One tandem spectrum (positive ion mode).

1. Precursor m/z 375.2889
++++ (>50%): m/z 81.0701 [C6H9+] 95.0855 [C7H11+] 121.1013 [C9H13+] 135.1167 [C10H15+] 149.1323 [C11H17+] 357.2784 [C24H37O2+ (loss of H2O)] 359.2942
+++ (15-50%): m/z 93.0699 [C7H9+] 109.1012 [C8H13+] 147.1171 [C11H15+]
-> Ion formula C24H39O3+; adduct and structure open. (p = 0.95). Observed at 308 s.

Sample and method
Source given for the study: environmental samples
Mass spectrometer: Q Exactive
Study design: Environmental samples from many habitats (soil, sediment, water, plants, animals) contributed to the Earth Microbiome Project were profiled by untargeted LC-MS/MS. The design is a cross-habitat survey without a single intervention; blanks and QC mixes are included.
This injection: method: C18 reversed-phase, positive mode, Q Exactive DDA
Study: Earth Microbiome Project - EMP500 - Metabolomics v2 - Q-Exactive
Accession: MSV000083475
